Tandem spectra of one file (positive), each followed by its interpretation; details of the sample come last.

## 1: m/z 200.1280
55.0550 (8) <C4H7+ (C6H11NO3 lost)>
83.0861 (22) <C6H11+ (C4H7NO3 lost)>
126.0915 (100) <C7H12NO+ (C3H6O2 lost)>
127.0950 (3)
200.1282 (37) <C10H18NO3+ (precursor)>
Annotation?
Ion C10H18NO3+, likely [M+H]+ of C10H17NO3; structure open. Elutes at 3.3 min.

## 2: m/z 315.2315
95.0859 (15) <C7H11+>
109.1015 (18) <C8H13+>
145.1008 (13) <C11H13+ (C10H18O2 lost)>
149.0959 (36) <C10H13O+ (C11H18O lost)>
149.1324 (24) <C11H17+ (C10H14O2 lost)>
155.0857 (18) <C12H11+ (C9H20O2 lost)>
161.1325 (16) <C12H17+ (C9H14O2 lost)>
173.0961 (63) <C12H13O+ (C9H18O lost)>
187.1480 (29) <C14H19+ (C7H12O2 lost)>
237.1608 (39)
255.1700 (13)
279.2109 (26) <C21H27+ (2 H2O lost)>
297.2213 (55) <C21H29O+ (H2O lost)>
315.2316 (100) <C21H31O2+ (precursor)>
Annotation?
Composition C21H31O2+; not identified further. Elutes at 3.3 min.

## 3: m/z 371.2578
67.0551 (12) <C5H7+>
95.0859 (29) <C7H11+>
101.0601 (13) <C5H9O2+>
105.0702 (14) <C8H9+>
107.0859 (18) <C8H11+>
121.1012 (14) <C9H13+>
123.0809 (12) <C8H11O+>
143.0852 (13) <C11H11+>
175.1112 (16) <C12H15O+ (C12H20O2 lost)>
197.1324 (27) <C15H17+ (C9H18O3 lost)>
292.1968 (12)
335.2354 (23)
353.2475 (100) <C24H33O2+ (H2O lost)>
371.2608 (82) <C24H35O3+ (precursor)>
Which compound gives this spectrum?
Composition C24H35O3+; not identified further. Elutes at 3.3 min.

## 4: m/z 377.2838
55.0550 (9) <C4H7+>
81.0704 (16) <C6H9+>
83.0861 (13) <C6H11+>
109.1014 (20) <C8H13+>
145.1015 (11) <C11H13+>
157.1011 (15) <C12H13+>
195.1165 (9) <C15H15+ (C12H22O lost)>
209.1320 (14) <C16H17+ (C11H20O lost)>
223.1482 (23) <C17H19+ (C10H18O lost)>
249.1631 (11)
250.1700 (8)
251.1790 (28) <C19H23+ (C8H14O lost)>
279.2107 (12) <C21H27+ (C6H10O lost)>
377.2835 (100) <C27H37O+ (precursor)>
Annotation?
Composition C27H37O+; not identified further. Elutes at 3.4 min.

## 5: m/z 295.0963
84.0814 (4)
107.0495 (4) <C7H7O+ (C11H8O3 lost)>
130.9649 (3)
137.0255 (4)
186.8632 (3)
201.7888 (4)
210.0663 (4)
221.0961 (13) <C16H13O+ (C2H2O3 lost)>
225.0909 (7) <C15H13O2+ (C3H2O2 lost)>
249.0906 (22) <C17H13O2+ (CH2O2 lost)>
267.1013 (49) <C17H15O3+ (CO lost)>
268.1036 (4)
277.0866 (10) <C18H13O3+ (H2O lost)>
295.0964 (100) <C18H15O4+ (precursor)>
Annotation?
Composition C18H15O4+; not identified further. Elutes at 3.4 min.

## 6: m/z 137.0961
55.9352 (30)
67.0549 (36) <C5H7+ (C4H6O lost)>
79.0548 (9) <C6H7+ (C3H6O lost)>
81.0707 (19) <C6H9+ (C3H4O lost)>
88.9688 (11)
91.0547 (60) <C7H7+ (C2H6O lost)>
93.0704 (48) <C7H9+ (C2H4O lost)>
95.0496 (9) <C6H7O+ (C3H6 lost)>
95.0859 (25) <C7H11+ (C2H2O lost)>
109.0652 (12) <C7H9O+ (C2H4 lost)>
109.1016 (22) <C8H13+ (CO lost)>
119.0859 (42) <C9H11+ (H2O lost)>
128.9508 (50)
137.0961 (100) <C9H13O+ (precursor)>
Best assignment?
Composition C9H13O+; not identified further. Elutes at 3.4 min.

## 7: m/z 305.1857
95.0860 (8) <C7H11+>
108.0813 (7) <C7H10N+ (C10H15NO3 lost)>
120.0809 (4)
124.0759 (7) <C7H10NO+ (C10H15NO2 lost)>
138.0914 (16) <C8H12NO+ (C9H13NO2 lost)>
166.0863 (28) <C9H12NO2+ (C8H13NO lost)>
168.1014 (6) <C9H14NO2+ (C8H11NO lost)>
180.1019 (100) <C10H14NO2+ (C7H11NO lost)>
181.1056 (5)
245.1650 (15) <C15H21N2O+ (C2H4O2 lost)>
305.1853 (11) <C17H25N2O3+ (precursor)>
Which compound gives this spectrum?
Composition C17H25N2O3+; not identified further. Elutes at 3.5 min.

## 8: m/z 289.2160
90.9771 (17)
95.0860 (23) <C7H11+ (C12H18O2 lost)>
105.0702 (23) <C8H9+ (C11H20O2 lost)>
107.0859 (16) <C8H11+ (C11H18O2 lost)>
145.1013 (18) <C11H13+ (C8H16O2 lost)>
147.1169 (31) <C11H15+ (C8H14O2 lost)>
159.1172 (22) <C12H15+ (C7H14O2 lost)>
161.1326 (48) <C12H17+ (C7H12O2 lost)>
197.1328 (23)
199.1488 (17) <C15H19+ (C4H10O2 lost)>
213.1639 (26) <C16H21+ (C3H8O2 lost)>
253.1952 (57) <C19H25+ (2 H2O lost)>
271.2056 (100) <C19H27O+ (H2O lost)>
289.2158 (67) <C19H29O2+ (precursor)>
What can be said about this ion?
Composition C19H29O2+; not identified further. Elutes at 3.5 min.
Possible structures (probability): CC12CC(O)C3C(CCC4CC(O)CCC43C)C1CCC2=O as [M+H-H2O]+ (0.17) | Dehydroepiandrosterone, CC12CCC3C(CC=C4CC(O)CCC43C)C1CCC2=O as [M+H]+ (0.13) | CC12CC(=O)C3C(CCC4CCCCC43C)C1CCC2=O as [M+H]+ (0.08) | CC12CCCC1C1CCC3CC(=O)CCC3(C)C1C(=O)C2 as [M+H]+ (in silico) (0.03) | other (0.59)

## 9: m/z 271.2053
81.0703 (9) <C6H9+ (C13H18O lost)>
95.0861 (10) <C7H11+ (C12H16O lost)>
105.0701 (8) <C8H9+ (C11H18O lost)>
107.0858 (8) <C8H11+ (C11H16O lost)>
135.1168 (7) <C10H15+ (C9H12O lost)>
145.1011 (8) <C11H13+ (C8H14O lost)>
147.1170 (10) <C11H15+ (C8H12O lost)>
157.1011 (8) <C12H13+ (C7H14O lost)>
159.1168 (10) <C12H15+ (C7H12O lost)>
161.1329 (13) <C12H17+ (C7H10O lost)>
197.1322 (13) <C15H17+ (C4H10O lost)>
213.1638 (10) <C16H21+ (C3H6O lost)>
253.1950 (38) <C19H25+ (H2O lost)>
271.2055 (100) <C19H27O+ (precursor)>
What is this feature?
Composition C19H27O+; not identified further. Elutes at 3.5 min.

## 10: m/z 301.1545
124.0760 (10) <C7H10NO+ (C10H11NO2 lost)>
135.0678 (6)
148.0757 (100) <C9H10NO+ (C8H11NO2 lost)>
149.0822 (5)
227.1184 (5) <C14H15N2O+ (C3H6O2 lost)>
231.1492 (4)
255.1127 (25) <C15H15N2O2+ (C2H6O lost)>
259.1443 (5) <C15H19N2O2+ (C2H2O lost)>
273.1590 (12)
301.1518 (6) <C17H21N2O3+ (precursor)>
What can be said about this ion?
Composition C17H21N2O3+; not identified further. Elutes at 3.5 min.

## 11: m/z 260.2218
55.0552 (5) <C4H7+>
69.0706 (13) <C5H9+ (C9H21NO3 lost)>
81.0704 (7) <C6H9+ (C8H21NO3 lost)>
83.0862 (11) <C6H11+ (C8H19NO3 lost)>
95.0861 (8) <C7H11+ (C7H19NO3 lost)>
97.1016 (7) <C7H13+ (C7H17NO3 lost)>
107.0857 (6) <C8H11+ (C6H19NO3 lost)>
109.1017 (5) <C8H13+ (C6H17NO3 lost)>
133.1013 (6) <C10H13+ (C4H17NO3 lost)>
179.2072 (5)
224.2011 (92) <C14H26NO+ (2 H2O lost)>
242.2115 (100) <C14H28NO2+ (H2O lost)>
243.2158 (6)
260.2222 (45) <C14H30NO3+ (precursor)>
Annotation?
Ion C14H30NO3+, likely [M+H]+ of C14H29NO3; structure open. Elutes at 3.5 min.

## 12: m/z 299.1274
105.0703 (9) <C8H9+ (C10H10O4 lost)>
107.0495 (68) <C7H7O+ (piece *Cc1cccc(O)c1)>
107.0857 (6)
133.0648 (100) <C9H9O+ (C9H10O3 lost)>
134.0680 (8)
145.0645 (5) <C10H9O+ (C8H10O3 lost)>
149.0606 (8) <C9H9O2+ (C9H10O2 lost)>
159.1170 (5)
235.1110 (5)
245.0957 (9) <C18H13O+ (3 H2O lost)>
263.1071 (20) <C18H15O2+ (2 H2O lost)>
281.1171 (16) <C18H17O3+ (H2O lost)>
281.2256 (8)
299.1275 (13) <C18H19O4+ (precursor)>
Which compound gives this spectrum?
Enterolactone, C18H18O4, [M+H]+, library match (level 2). SMILES c1(CC2COC(=O)C2Cc2cccc(O)c2)cccc(O)c1. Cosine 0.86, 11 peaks. Elutes at 3.6 min.

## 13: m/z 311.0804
92.0500 (18) <C6H6N+>
108.0447 (34) <C6H6NO+>
110.0604 (3) <C6H8NO+>
154.0613 (4) <C6H8N3O2+ (C6H7NO2S lost)>
155.0690 (6)
156.0114 (65) <C6H6NO2S+ (C6H9N3O2 lost)>
156.0768 (88) <C6H10N3O2+ (C6H5NO2S lost)>
173.0582 (3)
218.0229 (12) <C6H8N3O4S+ (C6H7N lost)>
230.0795 (4)
236.0334 (5)
245.1032 (16) <C12H13N4O2+ (H2O2S lost)>
311.0807 (100) <C12H15N4O4S+ (precursor)>
Which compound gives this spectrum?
C12H14N4O4S, seen as [M+H]+. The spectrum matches Sulfadimethoxine, COc1cc(NS(=O)(=O)c2ccc(N)cc2)nc(OC)n1 (MSI level 2). The spectrum does not separate it from Sulfadoxine (COc1ncnc(NS(=O)(=O)c2ccc(N)cc2)c1OC). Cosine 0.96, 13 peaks. Elutes at 3.6 min.

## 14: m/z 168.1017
84.9602 (15)
107.0859 (5) <C8H11+ (CH3NO2 lost)>
108.0812 (100) <C7H10N+ (C2H4O2 lost)>
150.0916 (5) <C9H12NO+ (H2O lost)>
168.1020 (28) <C9H14NO2+ (precursor)>
Best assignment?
Ion C9H14NO2+, likely [M+H]+ of C9H13NO2; structure open. Elutes at 3.6 min.

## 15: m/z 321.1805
55.0550 (7) <C4H7+>
83.0861 (23) <C6H11+>
108.0811 (59) <C7H10N+>
126.0915 (45) <C7H12NO+ (C10H13NO3 lost)>
136.0757 (18) <C8H10NO+ (C9H15NO3 lost)>
150.0914 (76) <C9H12NO+ (C8H13NO3 lost)>
168.1019 (100) <C9H14NO2+ (C8H11NO2 lost)>
178.0862 (56) <C10H12NO2+ (C7H13NO2 lost)>
196.0968 (27) <C10H14NO3+ (C7H11NO lost)>
233.1647 (7) <C14H21N2O+ (C3H4O3 lost)>
275.1753 (33) <C16H23N2O2+ (CH2O2 lost)>
293.1858 (8) <C16H25N2O3+ (CO lost)>
303.1702 (26) <C17H23N2O3+ (H2O lost)>
321.1806 (9) <C17H25N2O4+ (precursor)>
What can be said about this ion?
Ion C17H25N2O4+, likely [M+H]+ of C17H24N2O4; structure open. Elutes at 3.7 min.

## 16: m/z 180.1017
56.9655 (1)
110.0968 (2) <C7H12N+ (C3H2O2 lost)>
120.0810 (14) <C8H10N+ (C2H4O2 lost)>
121.0889 (8) <C8H11N+•>
122.0923 (1)
134.0964 (2) <C9H12N+ (CH2O2 lost)>
136.1118 (3) <C9H14N+ (CO2 lost)>
138.0913 (15) <C8H12NO+ (C2H2O lost)>
140.0682 (1)
162.0913 (5) <C10H12NO+ (H2O lost)>
180.1019 (100) <C10H14NO2+ (precursor)>
Identity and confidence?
Composition C10H14NO2+; not identified further. Elutes at 3.7 min.

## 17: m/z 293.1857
105.0700 (4) <C8H9+ (C8H16N2O3 lost)>
108.0811 (41) <C7H10N+ (C9H15NO3 lost)>
119.8378 (4)
126.0915 (5) <C7H12NO+ (C9H13NO2 lost)>
150.0915 (10) <C9H12NO+ (C7H13NO2 lost)>
151.1121 (10) <C10H15O+ (C6H10N2O2 lost)>
165.1277 (5) <C11H17O+ (C5H8N2O2 lost)>
168.1021 (100) <C9H14NO2+ (C7H11NO lost)>
169.1058 (5)
172.8729 (4)
198.7967 (4)
What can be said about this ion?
Composition C16H25N2O3+; not identified further. Elutes at 3.7 min.

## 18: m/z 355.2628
81.0705 (10) <C6H9+>
93.0704 (11) <C7H9+>
95.0859 (10) <C7H11+>
105.0701 (10) <C8H9+>
107.0859 (14) <C8H11+>
119.0858 (9) <C9H11+>
133.1011 (9) <C10H13+>
145.1011 (13) <C11H13+>
173.1322 (10) <C13H17+ (C11H18O2 lost)>
199.1483 (19) <C15H19+ (C9H16O2 lost)>
213.1637 (12) <C16H21+ (C8H14O2 lost)>
227.1793 (11) <C17H23+ (C7H12O2 lost)>
337.2523 (15) <C24H33O+ (H2O lost)>
355.2630 (100) <C24H35O2+ (precursor)>
What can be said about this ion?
Composition C24H35O2+; not identified further. Elutes at 3.7 min.

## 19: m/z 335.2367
95.0862 (7) <C7H11+>
107.0859 (5) <C8H11+>
157.1016 (7) <C12H13+ (C12H18O lost)>
209.1326 (6) <C16H17+ (C8H14O lost)>
210.1133 (10)
223.1484 (6) <C17H19+ (C7H12O lost)>
227.1432 (6) <C16H19O+ (C8H12 lost)>
241.1601 (5) <C17H21O+ (C7H10 lost)>
253.1591 (6) <C18H21O+ (C6H10 lost)>
279.1747 (9) <C20H23O+ (C4H8 lost)>
291.2112 (6) <C22H27+ (C2H4O lost)>
307.2418 (6) <C23H31+ (CO lost)>
317.2268 (17) <C24H29+ (H2O lost)>
335.2371 (100) <C24H31O+ (precursor)>
Identity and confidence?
Composition C24H31O+; not identified further. Elutes at 3.7 min.

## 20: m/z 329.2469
95.0860 (39) <C7H11+>
109.1013 (48) <C8H13+>
135.1167 (44) <C10H15+ (C12H18O2 lost)>
147.1166 (46) <C11H15+ (C11H18O2 lost)>
159.1169 (47) <C12H15+ (C10H18O2 lost)>
161.1324 (40) <C12H17+ (C10H16O2 lost)>
173.1325 (43) <C13H17+ (C9H16O2 lost)>
253.1951 (80) <C19H25+ (C3H8O2 lost)>
271.2059 (69) <C19H27O+ (C3H6O lost)>
283.2418 (100) <C21H31+ (CH2O2 lost)>
293.2260 (56) <C22H29+ (2 H2O lost)>
301.2530 (39) <C21H33O+ (CO lost)>
311.2368 (86) <C22H31O+ (H2O lost)>
329.2479 (57) <C22H33O2+ (precursor)>
Annotation?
Composition C22H33O2+; not identified further. Elutes at 3.8 min.

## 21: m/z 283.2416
81.0704 (10) <C6H9+>
95.0860 (7) <C7H11+ (C14H20 lost)>
105.0702 (7) <C8H9+ (C13H22 lost)>
109.1015 (12) <C8H13+ (C13H18 lost)>
121.1010 (8) <C9H13+ (C12H18 lost)>
135.1169 (9) <C10H15+ (C11H16 lost)>
145.1011 (10) <C11H13+ (C10H18 lost)>
147.1171 (11) <C11H15+ (C10H16 lost)>
149.1323 (8) <C11H17+ (C10H14 lost)>
159.1168 (13) <C12H15+ (C9H16 lost)>
161.1318 (11)
173.1328 (12) <C13H17+ (C8H14 lost)>
201.1638 (10) <C15H21+ (C6H10 lost)>
283.2419 (100) <C21H31+ (precursor)>
Identity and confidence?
Composition C21H31+; not identified further. Elutes at 3.8 min.
Possible structures for C21H34O2 [M+H-2H2O]+ (probability): C=CC1CCC2C3C(O)CC4CC(O)CCC4(C)C3CCC12C (0.08) | C=CC1CCC2C3CCC4CC(O)CCC4(C)C3CC(O)C12C (0.08) | other (0.84)

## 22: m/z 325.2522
92.9625 (7)
109.1015 (8) <C8H13+>
135.1171 (11) <C10H15+ (C13H18O lost)>
145.1018 (7) <C11H13+ (C12H20O lost)>
147.1174 (12) <C11H15+ (C12H18O lost)>
157.1014 (8) <C12H13+ (C11H20O lost)>
159.1171 (8) <C12H15+ (C11H18O lost)>
182.1094 (7) <C14H14+•>
185.1327 (8) <C14H17+ (C9H16O lost)>
307.2425 (29) <C23H31+ (H2O lost)>
325.2516 (100) <C23H33O+ (precursor)>
Annotation?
Composition C23H33O+; not identified further. Elutes at 3.8 min.

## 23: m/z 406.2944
81.0705 (6) <C6H9+>
105.0702 (5) <C8H9+>
119.0855 (5) <C9H11+>
133.1013 (5) <C10H13+>
147.1168 (5) <C11H15+>
157.1010 (5) <C12H13+>
159.1161 (7)
161.1329 (4) <C12H17+>
179.1067 (8) <C11H15O2+>
353.2482 (10) <C24H33O2+ (2 H2O + NH3 lost)>
370.2746 (6) <C24H36NO2+ (2 H2O lost)>
388.2855 (38) <C24H38NO3+ (H2O lost)>
389.2837 (5)
406.2954 (100) <C24H40NO4+ (precursor)>
Identity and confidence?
Ion C24H40NO4+, likely [M+H]+ of C24H39NO4; structure open. Likely class: Steroids and steroid derivatives. Elutes at 3.8 min.
Possible structures for C24H39NO4 [M+H]+ (probability): CC(CCC(=O)O)C1CCC2C3C(=NO)CC4CC(O)CCC4(C)C3CCC12C (0.13) | CC(CCC(=O)O)C1CCC2C3NC(=O)CC4CC(O)CCC4(C)C3CCC12C (0.10) | CC(CCC(=O)O)C1CCC2C3CCC4CC(O)CCC4(C)C3CC(=O)NC12C (0.06) | CC(CCC(=O)O)C1CCC2C3C(N)C(=O)C4CC(O)CCC4(C)C3CCC12C (in silico) (0.06) | CC(CCC(=O)O)C1CCC2C1(C)CCC1C3(C)CCC(O)CC3CC(=O)C12N (0.04) | other (0.61)

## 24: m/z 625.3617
55.0550 (9) <C4H7+>
83.0856 (10) <C6H11+>
140.0686 (25) <C5H8N4O+•>
180.1016 (23) <C10H14NO2+>
231.1134 (10) <C13H15N2O2+>
279.9412 (8)
301.1559 (37) <C17H21N2O3+>
329.1513 (16) <C18H21N2O4+>
343.1656 (35) <C19H23N2O4+>
344.1735 (100) <C19H24N2O4+•>
367.9428 (11)
468.2503 (99) <C26H34N3O5+ (C8H15NO2 lost)>
469.2512 (13)
593.3348 (44) <C33H45N4O6+ (CH4O lost)>
Best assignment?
Ion C34H49N4O7+, likely [M+H]+ of C34H48N4O7; structure open. Elutes at 3.8 min.

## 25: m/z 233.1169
81.0705 (11) <C6H9+ (C8H8O3 lost)>
97.0652 (6) <C6H9O+ (C8H8O2 lost)>
109.0652 (9) <C7H9O+ (C7H8O2 lost)>
127.0756 (6) <C7H11O2+ (C7H6O lost)>
137.0598 (56) <C8H9O2+ (C6H8O lost)>
163.0753 (10) <C10H11O2+ (C4H6O lost)>
175.0753 (7) <C11H11O2+ (C3H6O lost)>
177.0910 (16) <C11H13O2+ (C3H4O lost)>
187.1114 (9) <C13H15O+ (CH2O2 lost)>
189.0911 (100) <C12H13O2+ (C2H4O lost)>
190.0945 (7)
191.1068 (20) <C12H15O2+ (C2H2O lost)>
215.1067 (72) <C14H15O2+ (H2O lost)>
233.1172 (71) <C14H17O3+ (precursor)>
Which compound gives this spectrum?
Composition C14H17O3+; not identified further. Elutes at 3.9 min.

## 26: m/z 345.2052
83.0862 (52) <C6H11+>
93.0705 (55) <C7H9+>
95.0860 (57) <C7H11+>
145.1012 (92) <C11H13+>
159.1173 (49) <C12H15+ (C9H14O4 lost)>
166.0863 (92)
185.1323 (48) <C14H17+ (C7H12O4 lost)>
253.1935 (56)
281.1902 (58) <C20H25O+ (CH2O2 + H2O lost)>
285.1594 (71)
299.2001 (91) <C20H27O2+ (CH2O2 lost)>
309.1847 (95) <C21H25O2+ (2 H2O lost)>
327.1950 (100) <C21H27O3+ (H2O lost)>
327.2307 (53)
What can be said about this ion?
Composition C21H29O4+; not identified further. Elutes at 3.9 min.

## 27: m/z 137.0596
55.9352 (4)
69.0342 (7) <C4H5O+ (C4H4O lost)>
79.0549 (11) <C6H7+ (C2H2O2 lost)>
81.0705 (33) <C6H9+ (C2O2 lost)>
82.0739 (1)
91.0548 (3) <C7H7+ (CH2O2 lost)>
109.0652 (37) <C7H9O+ (CO lost)>
110.0683 (2)
128.9510 (4)
137.0598 (100) <C8H9O2+ (precursor)>
Identity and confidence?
Composition C8H9O2+; not identified further. Elutes at 3.9 min.

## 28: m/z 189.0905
56.9655 (4)
95.0861 (7)
105.0703 (4) <C8H9+ (C4H4O2 lost)>
119.0856 (5) <C9H11+ (C3H2O2 lost)>
133.1012 (14) <C10H13+ (C2O2 lost)>
161.0962 (16) <C11H13O+ (CO lost)>
174.0677 (18) <C11H10O2+•>
189.0909 (100) <C12H13O2+ (precursor)>
What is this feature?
Composition C12H13O2+; not identified further. Elutes at 3.9 min.

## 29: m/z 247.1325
99.0445 (50) <C5H7O2+ (C10H12O lost)>
101.0601 (17) <C5H9O2+ (C10H10O lost)>
119.0857 (20) <C9H11+ (C6H8O3 lost)>
133.0649 (21) <C9H9O+ (C6H10O2 lost)>
145.0648 (24) <C10H9O+ (C5H10O2 lost)>
159.1169 (36) <C12H15+ (C3H4O3 lost)>
169.1012 (15) <C13H13+ (C2H6O3 lost)>
183.1168 (15) <C14H15+ (CH2O2 + H2O lost)>
185.0961 (31) <C13H13O+ (C2H6O2 lost)>
187.1117 (74) <C13H15O+ (C2H4O2 lost)>
201.1274 (58) <C14H17O+ (CH2O2 lost)>
211.1117 (16) <C15H15O+ (2 H2O lost)>
229.1223 (100) <C15H17O2+ (H2O lost)>
247.1327 (56) <C15H19O3+ (precursor)>
What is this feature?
Composition C15H19O3+; not identified further. Elutes at 3.9 min.

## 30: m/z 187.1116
93.0365 (5)
100.0034 (4)
100.8968 (5)
105.0704 (8) <C8H9+ (C5H6O lost)>
131.0856 (10) <C10H11+ (C3H4O lost)>
145.1014 (17) <C11H13+ (C2H2O lost)>
152.1975 (5)
159.1169 (18) <C12H15+ (CO lost)>
172.0880 (19) <C12H12O+•>
187.1118 (100) <C13H15O+ (precursor)>
Best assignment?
Composition C13H15O+; not identified further. Elutes at 4.0 min.

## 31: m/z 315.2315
81.0705 (16) <C6H9+>
93.0704 (17) <C7H9+>
95.0859 (16) <C7H11+>
105.0703 (19) <C8H9+>
107.0859 (26) <C8H11+>
121.1014 (21) <C9H13+ (C12H18O2 lost)>
133.1013 (20) <C10H13+ (C11H18O2 lost)>
145.1011 (18) <C11H13+ (C10H18O2 lost)>
147.1170 (28) <C11H15+ (C10H16O2 lost)>
159.1170 (23) <C12H15+ (C9H16O2 lost)>
175.1117 (21) <C12H15O+ (C9H16O lost)>
279.2101 (20)
297.2213 (52) <C21H29O+ (H2O lost)>
315.2321 (100) <C21H31O2+ (precursor)>
Identity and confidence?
Composition C21H31O2+; not identified further. Elutes at 4.0 min.

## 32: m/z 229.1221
70.0658 (13)
133.0647 (8) <C9H9O+ (C6H8O lost)>
145.0650 (13) <C10H9O+ (C5H8O lost)>
159.0802 (9) <C11H11O+ (C4H6O lost)>
159.1160 (9)
169.1011 (11) <C13H13+ (C2H4O2 lost)>
172.0884 (12) <C12H12O+•>
173.0964 (9) <C12H13O+ (C3H4O lost)>
183.1170 (16) <C14H15+ (CH2O2 lost)>
185.0960 (54) <C13H13O+ (C2H4O lost)>
187.1118 (41) <C13H15O+ (C2H2O lost)>
201.1274 (34) <C14H17O+ (CO lost)>
211.1119 (19) <C15H15O+ (H2O lost)>
229.1222 (100) <C15H17O2+ (precursor)>
What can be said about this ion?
Level 4: C15H17O2+. May be an in-source fragment of scan 29. Elutes at 4.0 min.

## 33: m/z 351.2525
81.0705 (48) <C6H9+>
93.0704 (51) <C7H9+>
95.0860 (56) <C7H11+>
107.0859 (69) <C8H11+>
121.1014 (58) <C9H13+>
133.1013 (63) <C10H13+>
147.1169 (78) <C11H15+>
159.1169 (58) <C12H15+ (C9H20O4 lost)>
279.2106 (48) <C21H27+ (H8O4 lost)>
297.2212 (98) <C21H29O+ (3 H2O lost)>
298.2245 (59)
315.2318 (100) <C21H31O2+ (2 H2O lost)>
316.2354 (63)
333.2432 (62) <C21H33O3+ (H2O lost)>
What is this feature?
Composition C21H35O4+; not identified further. Likely class: Steroids and steroid derivatives. Elutes at 4.0 min.

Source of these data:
Species: Rattus norvegicus
Mass spectrometer: Q Exactive
Material: feces
Latitude and longitude as deposited: 42.06 N, 87.67 W
Strain: Sprague Dawley
Treatment: control diet
Time: time point 4
Method: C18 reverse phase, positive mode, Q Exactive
Extract: methanol-water methanol-water (1:1)
Sleep: sleep deprivation
Title: ONR Primary - Stool and Plasma
